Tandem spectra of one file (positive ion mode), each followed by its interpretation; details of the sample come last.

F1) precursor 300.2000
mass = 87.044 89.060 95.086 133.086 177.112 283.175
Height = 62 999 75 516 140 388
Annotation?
Hexaethylene glycol, OCCOCCOCCOCCOCCOCCO; C12H26O7, [M+NH4]+. No standard was run. Class: Organooxygen compounds. tR 250 s.
Peak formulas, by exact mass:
- m/z 283.175 C12H27O7+ loss of NH3
- m/z 133.086 C6H13O3+ (piece *CCOCCOCCO)
- m/z 95.086 C7H11+
- m/z 89.060 C4H9O2+ (piece *CCOCCO)
- m/z 87.044 C4H7O2+
Chance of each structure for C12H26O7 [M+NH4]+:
- Hexaethylene glycol, OCCOCCOCCOCCOCCOCCO, p=0.94
- something else, p=0.06

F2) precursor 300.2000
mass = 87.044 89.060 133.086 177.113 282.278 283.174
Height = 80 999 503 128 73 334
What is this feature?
Hexaethylene glycol, OCCOCCOCCOCCOCCOCCO; C12H26O7, [M+NH4]+. No standard was run. Class: Organooxygen compounds. tR 261 s.
Peak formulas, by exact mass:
- m/z 283.174 C12H27O7+ loss of NH3
- m/z 133.086 C6H13O3+ (piece *CCOCCOCCO)
- m/z 89.060 C4H9O2+ (piece *CCOCCO)
- m/z 87.044 C4H7O2+
Chance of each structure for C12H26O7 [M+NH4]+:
- Hexaethylene glycol, OCCOCCOCCOCCOCCOCCO, p=0.94
- something else, p=0.06

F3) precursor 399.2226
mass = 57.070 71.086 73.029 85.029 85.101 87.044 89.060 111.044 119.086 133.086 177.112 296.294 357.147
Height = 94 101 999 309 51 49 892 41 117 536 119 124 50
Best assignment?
Ion C17H35O10+, likely [M+H]+ of C17H34O10; structure open. tR 258 s.
Peak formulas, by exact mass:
- m/z 177.112 C8H17O4+
- m/z 133.086 C6H13O3+
- m/z 119.086 C9H11+
- m/z 111.044 C6H7O2+
- m/z 89.060 C4H9O2+
- m/z 87.044 C4H7O2+
- m/z 85.101 C6H13+
- m/z 85.029 C4H5O2+
- m/z 73.029 C3H5O2+
- m/z 71.086 C5H11+
- m/z 57.070 C4H9+
Chance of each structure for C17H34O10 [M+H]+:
- O=COCCOCCOCCOCCOCCOCCOCCOCCO (in silico), p=0.17
- O=C(O)CCOCCOCCOCCOCCOCCOCCOCCO, p=0.15
- something else, p=0.68

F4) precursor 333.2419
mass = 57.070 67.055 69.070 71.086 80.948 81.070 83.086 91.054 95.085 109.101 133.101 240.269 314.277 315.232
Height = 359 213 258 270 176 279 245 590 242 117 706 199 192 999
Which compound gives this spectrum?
The ion is C21H33O3+. tR 248 s.
Peak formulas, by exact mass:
- m/z 315.232 C21H31O2+ loss of H2O
- m/z 133.101 C10H13+
- m/z 109.101 C8H13+
- m/z 95.085 C7H11+
- m/z 91.054 C7H7+
- m/z 83.086 C6H11+
- m/z 81.070 C6H9+
- m/z 71.086 C5H11+
- m/z 69.070 C5H9+
- m/z 67.055 C5H7+
- m/z 57.070 C4H9+

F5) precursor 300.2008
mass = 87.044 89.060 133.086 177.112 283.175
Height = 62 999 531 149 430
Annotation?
Hexaethylene glycol, OCCOCCOCCOCCOCCOCCO; C12H26O7, [M+NH4]+. No standard was run. Class: Organooxygen compounds. tR 272 s.
Peak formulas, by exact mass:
- m/z 283.175 C12H27O7+ loss of NH3
- m/z 133.086 C6H13O3+ (piece *CCOCCOCCO)
- m/z 89.060 C4H9O2+ (piece *CCOCCO)
- m/z 87.044 C4H7O2+
Chance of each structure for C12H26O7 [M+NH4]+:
- Hexaethylene glycol, OCCOCCOCCOCCOCCOCCO, p=0.94
- something else, p=0.06

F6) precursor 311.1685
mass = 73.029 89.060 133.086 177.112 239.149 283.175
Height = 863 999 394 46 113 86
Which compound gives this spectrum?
Ion C13H27O8+, likely [M+H]+ of C13H26O8; structure open. Class: Carboxylic acids and derivatives. tR 268 s.
Peak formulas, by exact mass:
- m/z 283.175 C12H27O7+ loss of CO
- m/z 239.149 C10H23O6+ loss of C3H4O2
- m/z 177.112 C8H17O4+ loss of C5H10O4
- m/z 133.086 C6H13O3+ loss of C7H14O5
- m/z 89.060 C4H9O2+
- m/z 73.029 C3H5O2+
Chance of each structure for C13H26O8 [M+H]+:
- O=COCCOCCOCCOCCOCCOCCO, p=0.58
- O=C(O)CCOCCOCCOCCOCCOCCO, p=0.03
- something else, p=0.39

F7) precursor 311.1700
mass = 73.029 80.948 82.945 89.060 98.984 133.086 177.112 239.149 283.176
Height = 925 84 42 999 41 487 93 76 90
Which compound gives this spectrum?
Ion C13H27O8+, likely [M+H]+ of C13H26O8; structure open. Class: Carboxylic acids and derivatives. tR 257 s.
Peak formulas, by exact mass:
- m/z 283.176 C12H27O7+ loss of CO
- m/z 239.149 C10H23O6+ loss of C3H4O2
- m/z 177.112 C8H17O4+ loss of C5H10O4
- m/z 133.086 C6H13O3+ loss of C7H14O5
- m/z 89.060 C4H9O2+
- m/z 73.029 C3H5O2+
Chance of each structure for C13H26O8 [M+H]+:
- O=COCCOCCOCCOCCOCCOCCO, p=0.58
- O=C(O)CCOCCOCCOCCOCCOCCO, p=0.03
- something else, p=0.39

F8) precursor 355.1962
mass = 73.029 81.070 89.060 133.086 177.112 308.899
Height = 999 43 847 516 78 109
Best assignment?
Ion C15H31O9+, likely [M+H]+ of C15H30O9; structure open. tR 258 s.
Peak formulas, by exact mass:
- m/z 177.112 C8H17O4+ loss of C7H14O5
- m/z 133.086 C6H13O3+
- m/z 89.060 C4H9O2+
- m/z 81.070 C6H9+
- m/z 73.029 C3H5O2+
Chance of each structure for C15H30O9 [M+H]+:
- O=COCCOCCOCCOCCOCCOCCOCCO (in silico), p=0.22
- something else, p=0.78

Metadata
Source given for the study: environmental samples
Instrument: Q Exactive
Preparation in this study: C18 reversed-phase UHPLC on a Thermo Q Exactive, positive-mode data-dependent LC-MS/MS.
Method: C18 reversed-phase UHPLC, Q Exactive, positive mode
Dataset: EMP 500 Metabolomics
